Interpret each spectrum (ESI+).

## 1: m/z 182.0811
low (≤ 10 %): 91.021; 91.067; 154.072; 173.065
mid (10–30 %): 136.075 [C8H10NO+ loss of CH2O2]
top (> 70 %): 165.054 [C9H9O3+ loss of NH3]
Annotation: C9H12NO3+; most likely C9H11NO3 as [M+H]+. No structure assigned. (p = 0.91). Observed at 1.3 min.
Structure candidates for C9H11NO3 [M+H]+, most likely first: 0.09 Tyrosine, NC(Cc1ccc(O)cc1)C(=O)O | 0.03 2-[(2-hydroxyphenyl)methylamino]acetic acid, O=C(O)CNCc1ccccc1O | 0.88 not listed

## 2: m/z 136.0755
low (≤ 10 %): 51.914; 91.069; 91.096; 91.128
mid (10–30 %): 70.921; 91.027; 91.034; 91.042 [C6H5N+•]; 91.045; 91.053 [C7H7+ loss of CH3NO]; 91.077; 91.122; 127.138
top (> 70 %): 119.049 [C8H7O+ loss of NH3]
Annotation: The ion is C8H10NO+. (p = 0.96). Observed at 1.3 min.

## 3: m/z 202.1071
mid (10–30 %): 90.970; 90.981; 91.005; 91.011; 91.033; 116.034 [C4H6NO3+ loss of C5H10O]; 127.102; 142.086 [C7H12NO2+ loss of C2H4O2]; 174.112 [C8H16NO3+ loss of CO]; 189.776; 189.847; 189.863; 189.900
top (> 70 %): 184.096 [C9H14NO3+ loss of H2O]
Annotation: The ion is C9H16NO4+. (p = 1.00). Observed at 2.7 min.
Structure candidates for C9H17NO5 [M+H-H2O]+, most likely first: 0.30 pantothenic acid, CC(C)(CO)C(O)C(=O)NCCC(=O)O | 0.70 not listed

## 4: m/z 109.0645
low (≤ 10 %): 91.001; 91.016; 91.084; 91.091
mid (10–30 %): 67.054 [C5H7+ loss of C2H2O]; 70.921; 79.054 [C6H7+ loss of CH2O]; 91.026; 91.040; 91.045; 91.066; 91.074; 91.118
top (> 70 %): 81.069 [C6H9+ loss of CO]
Annotation: The ion is C7H9O+. (p = 0.99). Observed at 4.2 min.

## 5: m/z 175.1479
low (≤ 10 %): 81.069 [C6H9+ loss of C7H10]; 91.032; 91.058; 95.085 [C7H11+ loss of C6H8]; 132.101
mid (10–30 %): 105.069 [C8H9+ loss of C5H10]; 130.065; 147.116 [C11H15+ loss of C2H4]; 158.059
high (30–70 %): 119.085 [C9H11+ loss of C4H8]
top (> 70 %): 133.101 [C10H13+ loss of C3H6]
Annotation: The ion is C13H19+. (p = 1.00). Observed at 4.9 min.
Structure candidates for C13H20O [M+H-H2O]+, most likely first: 0.12 2,5,5-trimethyl-1,3,6,7-tetrahydronaphthalen-2-ol, CC1(O)CC=C2C(=CCCC2(C)C)C1 | 0.03 CC1=CC2=CC(O)CC(C)(C)C2CC1 (in silico) | 0.85 not listed

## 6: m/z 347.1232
mid (10–30 %): 91.027; 91.052; 91.060; 182.081 [C9H12NO3+]; 189.958; 190.031; 319.127 [C16H19N2O5+ loss of CO]
high (30–70 %): 268.096 [C16H14NO3+ loss of CH5NO3]; 269.091 [C15H13N2O3+ loss of C2H6O3]; 286.107 [C16H16NO4+ loss of CH3NO2]; 287.103 [C15H15N2O4+ loss of C2H4O2]; 311.102 [C17H15N2O4+ loss of 2 H2O]; 329.112 [C17H17N2O5+ loss of H2O]
top (> 70 %): 301.118 [C16H17N2O4+ loss of CH2O2]
Annotation: C17H19N2O6+; most likely C17H18N2O6 as [M+H]+. No structure assigned. (p = 0.91). Observed at 5.0 min.
Structure candidates for C17H18N2O6 [M+H]+, most likely first: 0.08 O=Cc1cc(CCC(=O)O)c(Cc2[nH]c(C=O)cc2CCC(=O)O)[nH]1 | 0.07 Miraxanthin V, O=C(O)C1=CC(=CC=NCCc2ccc(O)c(O)c2)CC(C(=O)O)N1 | 0.85 not listed

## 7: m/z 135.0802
low (≤ 10 %): 91.028; 91.061; 91.105; 91.127; 127.120; 127.161
mid (10–30 %): 55.017 [C3H3O+ loss of C6H8]; 91.019; 91.054 [C7H7+ loss of C2H4O]; 107.049 [C7H7O+ loss of C2H4]
high (30–70 %): 93.070 [C7H9+ loss of C2H2O]; 117.069 [C9H9+ loss of H2O]
top (> 70 %): 79.054 [C6H7+ loss of C3H4O]; 107.085 [C8H11+ loss of CO]
Annotation: The ion is C9H11O+. (p = 1.00). Observed at 6.2 min.
Structure candidates for C9H12O2 [M+H-H2O]+, most likely first: 0.05 3a-hydroxy-5,6,7,7a-tetrahydro-4H-inden-1-one, O=C1C=CC2(O)CCCCC12 | 0.03 7-hydroxy-3a,4,5,6,7,7a-hexahydroinden-1-one, O=C1C=CC2CCCC(O)C12 | 0.03 3-(cyclohexen-1-yl)prop-2-enoic acid, O=C(O)C=CC1=CCCCC1 | 0.89 not listed

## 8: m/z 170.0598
mid (10–30 %): 91.025; 91.033; 91.052; 91.059; 91.077; 127.134; 143.028; 156.974
high (30–70 %): 115.054 [C9H7+ loss of C2HNO]
top (> 70 %): 142.065 [C10H8N+ loss of CO]
Annotation: The ion is C11H8NO+. (p = 0.99). Observed at 6.4 min.
Structure candidates for C11H9NO2 [M+H-H2O]+, most likely first: 0.30 Indoleacrylic acid, O=C(O)C=Cc1c[nH]c2ccccc12 | 0.70 not listed

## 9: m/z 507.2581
low (≤ 10 %): 189.973; 190.027; 190.080; 200.769; 262.815
mid (10–30 %): 253.195 [C19H25+]; 277.195 [C21H25+]; 301.215 [C20H29O2+]; 467.226 [C24H35O9+ loss of C3H4]
high (30–70 %): 313.216 [C21H29O2+]; 331.227 [C21H31O3+]; 471.237 [C27H35O7+ loss of 2 H2O]
top (> 70 %): 295.206 [C21H27O+]; 489.247 [C27H37O8+ loss of H2O]
Annotation: Tentative composition C27H39O9+. (p = 0.67). Observed at 7.2 min.

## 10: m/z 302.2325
low (≤ 10 %): 91.060; 91.072; 91.103; 91.122; 143.029; 189.952; 189.992; 190.025; 190.199; 200.770; 262.815
mid (10–30 %): 91.052; 123.116 [C9H15+]
top (> 70 %): 243.158 [C13H23O4+ loss of C3H9N]
Annotation: The ion is C16H32NO4+. (p = 0.91). Observed at 7.7 min.

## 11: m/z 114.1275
mid (10–30 %): 69.069 [C5H9+ loss of C2H7N]
high (30–70 %): 55.054 [C4H7+ loss of C3H9N]
top (> 70 %): 97.101 [C7H13+ loss of NH3]
Annotation: The ion is C7H16N+. Likely class: Organonitrogen compounds. (p = 1.00). Observed at 7.7 min.

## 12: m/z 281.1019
low (≤ 10 %): 190.061
mid (10–30 %): 91.079; 91.104; 91.110; 127.039 [C6H7O3+]; 137.059 [C8H9O2+]; 145.049 [C6H9O4+]; 191.774; 200.766; 233.079 [C13H13O4+ loss of CH4O2]; 265.019
high (30–70 %): 97.028 [C5H5O2+]
top (> 70 %): 119.049 [C8H7O+]; 263.091 [C14H15O5+ loss of H2O]
Annotation: The ion is C14H17O6+. (p = 0.96). Observed at 9.5 min.

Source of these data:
Organism: Homo sapiens
MS platform: LTQ Orbitrap
Time: 0 min
Method: positive ionization, DDA, LTQ Orbitrap
Treatment: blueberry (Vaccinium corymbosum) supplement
Material: urine
Data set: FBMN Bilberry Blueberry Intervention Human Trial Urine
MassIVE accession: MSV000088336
